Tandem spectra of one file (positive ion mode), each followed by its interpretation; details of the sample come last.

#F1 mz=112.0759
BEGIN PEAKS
112.076   156 (C6H10NO+ precursor);
94.029   34;
84.017   48;
70.066   999 (C4H8N+ (loss of C2H2O))
END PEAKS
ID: Composition C6H10NO+; not identified further. RT = 5.3 min

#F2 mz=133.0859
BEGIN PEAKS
133.086   75 (C6H13O3+ precursor);
127.073   181;
107.070   32;
105.070   218;
91.904   56;
91.055   45;
89.060   999 (C4H9O2+ (loss of C2H4O));
87.100   102;
87.045   64 (C4H7O2+ (loss of C2H6O));
85.051   63;
74.931   38
END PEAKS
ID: Composition C6H13O3+; not identified further. RT = 6.1 min.
Chance of each structure: 43% Paraldehyde, CC1OC(C)OC(C)O1 as [M+H]+ | 18% Triethylene glycol, OCCOCCOCCO as [M+H-H2O]+ | 7% 9-Crown-3, C1COCCOCCO1 as [M+H]+ | 32% something else

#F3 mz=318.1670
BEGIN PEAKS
247.129   298 (C10H19N2O5+ (loss of C3H5NO));
201.123   320 (C9H17N2O3+ (loss of C4H7NO3));
187.071   517 (C7H11N2O4+ (loss of C6H13NO2));
173.129   534 (C8H17N2O2+ (loss of C5H7NO4));
159.076   425 (C6H11N2O3+ (loss of C7H13NO3));
141.066   823 (C6H9N2O2+ (loss of C7H15NO4));
132.102   739 (C6H14NO2+ (loss of C7H10N2O4));
128.107   113 (C7H14NO+ (loss of C6H10N2O5));
115.087   178 (C5H11N2O+);
101.072   90 (C4H9N2O+);
88.040   161 (C3H6NO2+);
86.097   999 (C5H12N+);
74.097   141 (C4H12N+);
72.082   141 (C4H10N+)
END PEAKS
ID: Ion C13H24N3O6+, likely [M+H]+ of C13H23N3O6; structure open. RT = 6.3 min

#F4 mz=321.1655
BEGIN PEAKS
276.108   367 (C11H18NO7+ (loss of C2H7N));
207.018   72;
189.007   71;
186.076   302 (C8H12NO4+ (loss of C5H13NO3));
168.066   252 (C8H10NO3+ (loss of C5H15NO4));
144.066   195 (C6H10NO3+ (loss of C7H15NO4));
138.055   999 (C7H8NO2+ (loss of C6H17NO5));
126.055   162 (C6H8NO2+ (loss of C7H17NO5));
98.061   65 (C5H8NO+);
96.045   54 (C5H6NO+);
84.045   35
END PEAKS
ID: Composition C13H25N2O7+; not identified further. RT = 5.5 min

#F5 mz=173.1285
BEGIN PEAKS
173.129   89 (C8H17N2O2+ precursor);
167.951   40;
149.940   284;
131.930   62;
131.118   405 (C6H15N2O+ (loss of C2H2O));
114.092   999 (C6H12NO+ (loss of C2H5NO));
113.108   39 (C6H13N2+ (loss of C2H4O2));
90.904   200;
72.081   191 (C4H10N+ (loss of C4H7NO2));
72.045   33 (C3H6NO+ (loss of C5H11NO))
END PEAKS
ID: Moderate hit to N-(4-acetamidobutyl)acetamide, CC(=O)NCCCCNC(C)=O; C8H16N2O2 as [M+H]+. The formula is firmer than the structure. Class: Organic acids and derivatives > Carboxylic acids and derivatives. RT = 5.1 min

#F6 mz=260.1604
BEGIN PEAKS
260.162   33 (C11H22N3O4+ precursor);
219.055   36;
215.139   32;
189.124   570 (C8H17N2O3+ (loss of C3H5NO));
171.113   51 (C8H15N2O2+ (loss of C3H7NO2));
143.118   377 (C7H15N2O+ (loss of C4H7NO3));
132.102   794 (C6H14NO2+ (loss of C5H8N2O2));
129.066   292 (C5H9N2O2+ (loss of C6H13NO2));
101.071   214 (C4H9N2O+ (loss of C7H13NO3));
86.097   999 (C5H12N+ (loss of C6H10N2O4))
END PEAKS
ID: Ion C11H22N3O4+, likely [M+H]+ of C11H21N3O4; structure open. Class: Polypeptides. RT = 6.0 min.
Chance of each structure for C11H21N3O4 [M+H]+: 45% Ala-Gly-Leu, CC(C)CC(NC(=O)CNC(=O)C(C)N)C(=O)O | 7% Ala-Gly-Ile, CCC(C)C(NC(=O)CNC(=O)C(C)N)C(=O)O | 48% something else

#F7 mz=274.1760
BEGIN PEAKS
203.139   201 (C9H19N2O3+ (loss of C3H5NO));
157.134   60 (C8H17N2O+ (loss of C4H7NO3));
143.082   683 (C6H11N2O2+ (loss of C6H13NO2));
132.102   496 (C6H14NO2+ (loss of C6H10N2O2));
115.087   999 (C5H11N2O+ (loss of C7H13NO3));
88.077   44 (C4H10NO+ (loss of C8H14N2O3));
86.097   533 (C5H12N+ (loss of C7H12N2O4))
END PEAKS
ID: Ion C12H24N3O4+, likely [M+H]+ of C12H23N3O4; structure open. RT = 6.0 min.
Chance of each structure for C12H23N3O4 [M+H]+: 19% Ala-Ala-Leu, CC(C)CC(NC(=O)C(C)NC(=O)C(C)N)C(=O)O | 14% Ala-Ala-Ile, CCC(C)C(NC(=O)C(C)NC(=O)C(C)N)C(=O)O | 67% something else

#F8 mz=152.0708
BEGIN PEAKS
152.071   273 (C8H10NO2+ precursor);
134.060   49 (C8H8NO+ (loss of H2O));
124.076   68 (C7H10NO+ (loss of CO));
110.060   150 (C6H8NO+ (loss of C2H2O));
107.050   999 (C7H7O+ (loss of CH3NO))
END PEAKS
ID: Composition C8H10NO2+; not identified further. RT = 5.8 min

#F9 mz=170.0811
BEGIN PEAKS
170.082   849 (C8H12NO3+ precursor);
152.090   637;
152.071   397 (C8H10NO2+ (loss of H2O));
142.086   370 (C7H12NO2+ (loss of CO));
128.071   688 (C6H10NO2+ (loss of C2H2O));
124.076   605 (C7H10NO+ (loss of CH2O2));
122.080   245;
96.081   215 (C6H10N+ (loss of C2H2O3));
81.070   999 (C6H9+ (loss of C2H3NO3));
79.055   238 (C6H7+ (loss of C2H5NO3));
72.045   272 (C3H6NO+ (loss of C5H6O2));
71.069   541;
71.050   288 (C4H7O+ (loss of C4H5NO2));
70.066   649 (C4H8N+ (loss of C4H4O3))
END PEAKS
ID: Composition C8H12NO3+; not identified further. RT = 5.6 min

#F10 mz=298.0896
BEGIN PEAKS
298.089   518 (C11H17NNaO7+ precursor);
226.068   155 (C8H13NNaO5+ (loss of C3H4O2));
208.058   58 (C8H11NNaO4+ (loss of C3H6O3));
167.056   61 (C5H11O6+ (loss of C6H6NNaO));
166.072   999 (C5H12NO5+ (loss of C6H5NaO2));
152.057   38
END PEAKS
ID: Composition C11H17NNaO7+; not identified further. This ion alone may not settle the call. RT = 5.6 min

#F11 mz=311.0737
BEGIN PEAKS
311.074   716 (C12H16NaO8+ precursor);
251.043   307;
233.033   113;
225.065   102;
207.054   196;
185.042   254 (C6H10NaO5+ (loss of C6H6O3));
167.107   280;
149.096   97 (C10H13O+ (loss of C2H3NaO7));
149.021   511 (C6H6NaO3+ (loss of C6H10O5));
137.012   106;
127.073   999 (C5H12NaO2+ (loss of C7H4O6));
121.102   184 (C9H13+ (loss of C3H3NaO8));
109.065   88 (C7H9O+);
85.065   206 (C5H9O+)
END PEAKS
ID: Ion C12H16NaO8+, likely [M+Na]+ of C12H16O8; structure open. RT = 5.7 min

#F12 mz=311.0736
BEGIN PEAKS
311.074   999 (C12H16NaO8+ precursor);
185.042   432 (C6H10NaO5+ (loss of C6H6O3));
149.021   794 (C6H6NaO3+ (loss of C6H10O5));
136.076   40;
127.073   46 (C5H12NaO2+ (loss of C7H4O6))
END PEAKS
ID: Ion C12H16NaO8+, likely [M+Na]+ of C12H16O8; structure open. Class: Organooxygen compounds. RT = 6.1 min.
Chance of each structure for C12H16O8 [M+Na]+: 10% Glucosylisomaltol, CC(=O)c1occc1OC1OC(CO)C(O)C(O)C1O | 9% Cc1occc(=O)c1OC1OC(CO)C(O)C(O)C1O | 81% something else

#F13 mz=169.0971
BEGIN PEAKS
169.097   999 (C8H13N2O2+ precursor);
151.087   513 (C8H11N2O+ (loss of H2O));
145.924   33;
141.102   49 (C7H13N2O+ (loss of CO));
133.076   146 (C8H9N2+ (loss of 2 H2O));
127.087   29 (C6H11N2O+ (loss of C2H2O));
123.092   22 (C7H11N2+ (loss of CH2O2));
121.076   270 (C7H9N2+ (loss of CH4O2));
111.044   33 (C6H7O2+ (loss of C2H6N2));
109.065   22 (C7H9O+ (loss of CH4N2O));
98.061   131 (C5H8NO+ (loss of C3H5NO));
96.081   31 (C6H10N+ (loss of C2H3NO2));
72.045   43 (C3H6NO+ (loss of C5H7NO));
70.066   431 (C4H8N+ (loss of C4H5NO2))
END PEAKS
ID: Ion C8H13N2O2+, likely [M+H]+ of C8H12N2O2; structure open. Class: Diazines. RT = 5.8 min.
Chance of each structure for C8H12N2O2 [M+H]+: 23% 2-[5-(2-hydroxyethyl)pyrazin-2-yl]ethanol, OCCc1cnc(CCO)cn1 | 15% 2-[6-(2-hydroxyethyl)pyrazin-2-yl]ethanol, OCCc1cncc(CCO)n1 | 4% 2-[3-(2-hydroxyethyl)pyrazin-2-yl]ethanol, OCCc1nccnc1CCO | 58% something else

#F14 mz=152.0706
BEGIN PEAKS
152.071   388 (C8H10NO2+ precursor);
135.080   45;
134.060   73 (C8H8NO+ (loss of H2O));
124.076   37;
110.060   999 (C6H8NO+ (loss of C2H2O));
109.101   38;
107.086   40;
107.050   748 (C7H7O+ (loss of CH3NO));
95.050   43 (C6H7O+ (loss of C2H3NO));
92.904   42;
92.900   42;
83.050   450 (C5H7O+ (loss of C3H3NO));
82.066   373 (C5H8N+ (loss of C3H2O2))
END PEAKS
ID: Composition C8H10NO2+; not identified further. RT = 6.2 min

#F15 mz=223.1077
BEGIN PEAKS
177.102   132 (C10H13N2O+ (loss of CH2O2));
166.086   360 (C9H12NO2+ from *NC(Cc1ccccc1)C(=O)O);
139.073   52;
120.081   999 (C8H10N+ phenylalanine immonium)
END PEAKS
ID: [M+H]+ of Glycyl-L-phenylalanine (C11H14N2O3); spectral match. NCC(=O)NC(Cc1ccccc1)C(=O)O. RT = 5.8 min

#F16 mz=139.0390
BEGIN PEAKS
139.039   104 (C7H7O3+ precursor);
121.029   490 (C7H5O2+ (loss of H2O));
111.044   999 (C6H7O2+ (loss of CO));
110.046   211;
101.024   120 (C4H5O3+ (loss of C3H2));
97.051   662;
96.069   58;
95.050   57 (C6H7O+ (loss of CO2));
93.070   58;
93.045   98;
85.051   36;
83.050   136 (C5H7O+ (loss of C2O2));
83.013   538 (C4H3O2+ (loss of C3H4O));
72.056   94
END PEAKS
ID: Composition C7H7O3+; not identified further. RT = 5.3 min

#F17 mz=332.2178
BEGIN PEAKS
314.208   43 (C15H28N3O4+ (loss of H2O));
219.134   33;
213.160   216 (C11H21N2O2+ (loss of C4H9NO3));
201.124   33;
199.181   60 (C11H23N2O+ (loss of C4H7NO4));
185.165   459 (C10H21N2O+ (loss of C5H9NO4));
86.097   999 (C5H12N+);
72.081   390 (C4H10N+)
END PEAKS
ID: Ion C15H30N3O5+, likely [M+H]+ of C15H29N3O5; structure open. RT = 6.5 min.
Chance of each structure for C15H29N3O5 [M+H]+: 9% Leu-Val-Thr, CC(C)CC(N)C(=O)NC(C(=O)NC(C(=O)O)C(C)O)C(C)C | 3% Ile-Val-Thr, CCC(C)C(N)C(=O)NC(C(=O)NC(C(=O)O)C(C)O)C(C)C | 88% something else

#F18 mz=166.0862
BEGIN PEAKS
166.086   122 (C9H12NO2+ precursor);
120.081   999 (C8H10N+ (loss of CH2O2));
103.055   61 (C8H7+ (loss of CH5NO2))
END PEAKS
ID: Level 2: Phenylalanine | C9H11NO2 | [M+H]+ | NC(Cc1ccccc1)C(=O)O. Belongs to Organic acids and derivatives / Carboxylic acids and derivatives. RT = 6.1 min

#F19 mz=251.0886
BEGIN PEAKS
251.089   999 (C9H11N6O3+ precursor);
233.115   30;
233.078   303 (C9H9N6O2+ (loss of H2O));
207.099   92 (C8H11N6O+ (loss of CO2));
205.083   56 (C8H9N6O+ (loss of CH2O2));
179.104   90 (C7H11N6+ (loss of C2O3));
143.034   36;
139.073   966;
127.073   476;
125.023   864;
105.037   36;
97.051   30;
97.029   109 (C5H5O2+ (loss of C4H6N6O));
81.034   253 (C5H5O+ (loss of C4H6N6O2))
END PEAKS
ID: Best ion formula, uncertain: C9H11N6O3+. RT = 5.2 min

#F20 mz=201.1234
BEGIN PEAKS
201.123   516 (C9H17N2O3+ precursor);
187.009   69;
183.113   178 (C9H15N2O2+ (loss of H2O));
173.129   400 (C8H17N2O2+ (loss of CO));
156.102   116 (C8H14NO2+ (loss of CH3NO));
153.102   277 (C8H13N2O+ (loss of CH4O2));
145.101   67;
141.102   86 (C7H13N2O+ (loss of C2H4O2));
128.107   212 (C7H14NO+ (loss of C2H3NO2));
126.092   64 (C7H12NO+ (loss of C2H5NO2));
114.092   162 (C6H12NO+ (loss of C3H5NO2));
87.056   109 (C3H7N2O+ (loss of C6H10O2));
86.097   999 (C5H12N+ (loss of C4H5NO3));
72.045   91 (C3H6NO+ (loss of C6H11NO2))
END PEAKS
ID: Composition C9H17N2O3+; not identified further. Class: Carboxylic acids and derivatives. RT = 5.6 min

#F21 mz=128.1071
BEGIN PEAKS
128.107   737 (C7H14NO+ precursor);
110.032   281;
100.076   33;
98.013   50;
86.097   999 (C5H12N+ (loss of C2H2O));
86.061   115 (C4H8NO+ (loss of C3H6));
86.055   55;
86.048   37;
85.052   46;
82.037   114;
72.045   131 (C3H6NO+ (loss of C4H8));
71.050   95 (C4H7O+ (loss of C3H7N))
END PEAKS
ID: Composition C7H14NO+; not identified further. RT = 6.5 min

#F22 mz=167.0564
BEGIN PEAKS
167.056   999 (C6H7N4O2+ precursor);
143.927   131;
131.974   25;
128.046   100 (C4H6N3O2+ (loss of C2HN));
125.917   46;
125.071   64;
121.084   64;
113.964   31;
110.035   511 (C4H4N3O+ (loss of C2H3NO));
107.906   75;
107.086   26;
93.070   19;
84.960   18;
83.061   29 (C4H7N2+ (loss of C2N2O2))
END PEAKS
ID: Ion C6H7N4O2+, likely [M+H]+ of C6H6N4O2; structure open. RT = 6.1 min.
Chance of each structure for C6H6N4O2 [M+H]+: 49% 1-Methylxanthine, Cn1c(=O)[nH]c2nc[nH]c2c1=O | 7% 3-imino-5-methylpyrrolo[3,4-c]pyrazole-4,6-diol, Cn1c(O)c2c(c1O)C(=N)N=N2 | 44% something else

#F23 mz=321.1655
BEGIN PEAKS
276.108   445 (C11H18NO7+ (loss of C2H7N));
186.076   320 (C8H12NO4+ (loss of C5H13NO3));
168.065   239 (C8H10NO3+ (loss of C5H15NO4));
144.066   189 (C6H10NO3+ (loss of C7H15NO4));
138.055   999 (C7H8NO2+ (loss of C6H17NO5));
126.055   179 (C6H8NO2+ (loss of C7H17NO5));
98.060   67 (C5H8NO+);
96.045   69 (C5H6NO+);
84.045   37
END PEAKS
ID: Composition C13H25N2O7+; not identified further. Class: Organooxygen compounds. RT = 5.1 min

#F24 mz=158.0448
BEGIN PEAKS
158.045   459 (C6H8NO4+ precursor);
140.071   95;
130.065   56;
125.003   63;
116.071   46;
116.034   805 (C4H6NO3+ (loss of C2H2O));
112.076   80;
112.040   999 (C5H6NO2+ (loss of CH2O2));
98.061   159;
96.045   65 (C5H6NO+ (loss of CH2O3));
88.040   86 (C3H6NO2+ (loss of C3H2O2));
86.061   62 (C4H8NO+ (loss of C2O3));
84.045   278 (C4H6NO+ (loss of C2H2O3));
70.029   172 (C3H4NO+ (loss of C3H4O3))
END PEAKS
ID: Composition C6H8NO4+; not identified further. RT = 6.0 min.
Chance of each structure: 8% 3-hydroxy-2-(2-oxopropanoylamino)propanoic acid, CC(=O)C(=O)NC(CO)C(=O)O as [M+H-H2O]+ | 8% 2-(ethynylamino)butanedioic acid, C#CNC(CC(=O)O)C(=O)O as [M+H]+ | 4% Clavam-2-carboxylate, O=C(O)C1CN2C(=O)CC2O1 as [M+H]+ | 80% something else

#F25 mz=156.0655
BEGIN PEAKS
156.066   249 (C7H10NO3+ precursor);
138.055   92 (C7H8NO2+ (loss of H2O));
128.071   406 (C6H10NO2+ (loss of CO));
114.055   455 (C5H8NO2+ (loss of C2H2O));
110.060   72 (C6H8NO+ (loss of CH2O2));
110.032   48;
100.048   42;
96.045   104 (C5H6NO+ (loss of C2H4O2));
86.097   48;
86.061   999 (C4H8NO+ (loss of C3H2O2));
84.081   117 (C5H10N+ (loss of C2O3));
82.037   87;
72.053   51;
71.050   38
END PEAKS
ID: Composition C7H10NO3+; not identified further. RT = 6.5 min.
Chance of each structure for C7H11NO4 [M+H-H2O]+: 30% Oxaceprol, CC(=O)N1CC(O)CC1C(=O)O | 70% something else

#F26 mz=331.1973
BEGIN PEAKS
313.188   495 (C14H25N4O4+ (loss of H2O));
205.050   294;
200.103   642 (C8H14N3O3+ (loss of C6H13NO2));
183.077   359 (C8H11N2O3+ (loss of C6H16N2O2));
182.092   298 (C8H12N3O2+ (loss of C6H15NO3));
177.054   300 (C10H9O3+ (loss of C4H18N4O2));
166.050   197 (C8H8NO3+ (loss of C6H19N3O2));
155.081   442 (C7H11N2O2+ (loss of C7H16N2O3));
154.098   591 (C7H12N3O+ (loss of C7H15NO4));
132.102   700 (C6H14NO2+ (loss of C8H13N3O3));
89.072   533 (C3H9N2O+);
86.097   999 (C5H12N+);
84.045   302 (C4H6NO+);
83.061   386 (C4H7N2+)
END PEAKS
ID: Ion C14H27N4O5+, likely [M+H]+ of C14H26N4O5; structure open. RT = 6.2 min.
Chance of each structure for C14H26N4O5 [M+H]+: 11% Gln-Ala-Leu, CC(C)CC(NC(=O)C(C)NC(=O)C(N)CCC(N)=O)C(=O)O | 89% something else

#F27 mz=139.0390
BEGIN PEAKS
139.039   188 (C7H7O3+ precursor);
122.031   65;
121.029   575 (C7H5O2+ (loss of H2O));
112.040   228;
111.044   999 (C6H7O2+ (loss of CO));
110.046   320;
97.051   876;
95.050   75 (C6H7O+ (loss of CO2));
93.070   83;
93.045   118;
93.034   79 (C6H5O+ (loss of CH2O2));
83.050   383 (C5H7O+ (loss of C2O2));
83.013   311 (C4H3O2+ (loss of C3H4O));
72.056   102
END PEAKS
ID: Composition C7H7O3+; not identified further. RT = 5.7 min

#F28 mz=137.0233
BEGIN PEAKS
137.024   188 (C7H5O3+ precursor);
127.039   41;
109.065   36;
109.029   455 (C6H5O2+ (loss of CO));
93.070   100;
91.055   83;
81.070   49;
81.034   999 (C5H5O+ (loss of C2O2))
END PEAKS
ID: Composition C7H5O3+; not identified further. RT = 5.5 min

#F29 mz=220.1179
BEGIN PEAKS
220.118   329 (C9H18NO5+ precursor);
202.108   288 (C9H16NO4+ (loss of H2O));
184.097   220 (C9H14NO3+ (loss of 2 H2O));
142.086   81 (C7H12NO2+ (loss of C2H6O3));
124.076   162 (C7H10NO+ (loss of C2H8O4));
116.035   180 (C4H6NO3+ from *C(=O)NCCC(=O)O);
103.076   71 (C5H11O2+ from *C(O)C(C)(C)CO);
98.024   83 (C4H4NO2+ (loss of C5H14O3));
95.050   53 (C6H7O+ (loss of C3H11NO4));
90.056   999 (C3H8NO2+ (loss of C6H10O3));
85.065   91 (C5H9O+ (loss of C4H9NO4));
72.045   71 (C3H6NO+ (loss of C6H12O4));
70.029   39 (C3H4NO+ (loss of C6H14O4))
END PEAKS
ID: pantothenic acid, C9H17NO5, [M+H]+, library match (level 2). SMILES CC(C)(CO)C(O)C(=O)NCCC(=O)O. RT = 6.4 min

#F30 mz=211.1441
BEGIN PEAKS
211.145   999 (C11H19N2O2+ precursor);
193.134   103;
183.149   145 (C10H19N2O+ (loss of CO));
165.089   57;
148.076   51;
138.128   127 (C9H16N+ (loss of C2H3NO2));
134.097   52;
127.073   157;
120.081   64;
114.092   83 (C6H12NO+ (loss of C5H7NO));
98.060   253 (C5H8NO+ (loss of C6H11NO));
86.097   485 (C5H12N+ (loss of C6H7NO2));
84.081   183;
70.066   524 (C4H8N+ (loss of C7H11NO2))
END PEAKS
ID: Level 3: C11H18N2O2 | [M+H]+ | Cyclo(proline-leucine) or isomer | CC(C)CC1NC(=O)C2CCCN2C1=O. RT = 5.8 min

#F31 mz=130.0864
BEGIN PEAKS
130.086   179 (C6H12NO2+ precursor);
111.985   77;
98.060   41 (C5H8NO+ (loss of CH4O));
97.008   62;
88.953   33;
88.908   32;
88.076   748 (C4H10NO+ (loss of C2H2O));
87.045   356 (C4H7O2+ (loss of C2H5N));
86.061   999 (C4H8NO+ (loss of C2H4O));
85.029   30;
84.081   76 (C5H10N+ (loss of CH2O2));
84.045   768 (C4H6NO+ (loss of C2H6O));
71.050   126 (C4H7O+ (loss of C2H5NO));
70.066   289 (C4H8N+ (loss of C2H4O2))
END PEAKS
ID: Ion C6H12NO2+, likely [M+H]+ of C6H11NO2; structure open. RT = 6.1 min

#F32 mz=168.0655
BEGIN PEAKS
168.066   370 (C8H10NO3+ precursor);
150.055   89 (C8H8NO2+ (loss of H2O));
149.941   135;
140.070   58;
138.055   999 (C7H8NO2+ (loss of CH2O));
127.039   94 (C6H7O3+ (loss of C2H3N));
126.055   873 (C6H8NO2+ (loss of C2H2O));
122.060   101;
109.029   196 (C6H5O2+ (loss of C2H5NO));
108.045   118 (C6H6NO+ (loss of C2H4O2));
98.061   314 (C5H8NO+ (loss of C3H2O2));
96.045   721 (C5H6NO+ (loss of C3H4O2));
81.034   99 (C5H5O+ (loss of C3H5NO2));
80.050   58 (C5H6N+ (loss of C3H4O3))
END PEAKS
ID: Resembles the [M+H-2H2O]+ spectrum of N-acetylglucosamine (CC(=O)NC1C(O)OC(CO)C(O)C1O, m/z 186.0761); the precursor differs by -H2O. Ion formula C8H10NO3+. Treat the relationship as a lead only. RT = 5.3 min

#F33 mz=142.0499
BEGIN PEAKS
142.050   227 (C6H8NO3+ precursor);
131.974   55;
128.023   38;
124.076   42;
124.040   80 (C6H6NO2+ (loss of H2O));
114.055   433 (C5H8NO2+ (loss of CO));
113.964   54;
100.076   76;
100.040   178 (C4H6NO2+ (loss of C2H2O));
98.013   117;
86.061   150 (C4H8NO+ (loss of C2O2));
82.029   999 (C4H4NO+ (loss of C2H4O2));
72.045   72 (C3H6NO+ (loss of C3H2O2));
70.066   40 (C4H8N+ (loss of C2O3))
END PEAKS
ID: Composition C6H8NO3+; not identified further. RT = 6.4 min

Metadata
Listed for the study as a whole: Fungi, Bacteria, Eukaryota
Preparation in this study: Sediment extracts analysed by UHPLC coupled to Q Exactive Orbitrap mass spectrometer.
Sample: method: UHPLC Q Exactive Orbitrap; material: ocean sediment
Dataset: Ocean Sediments
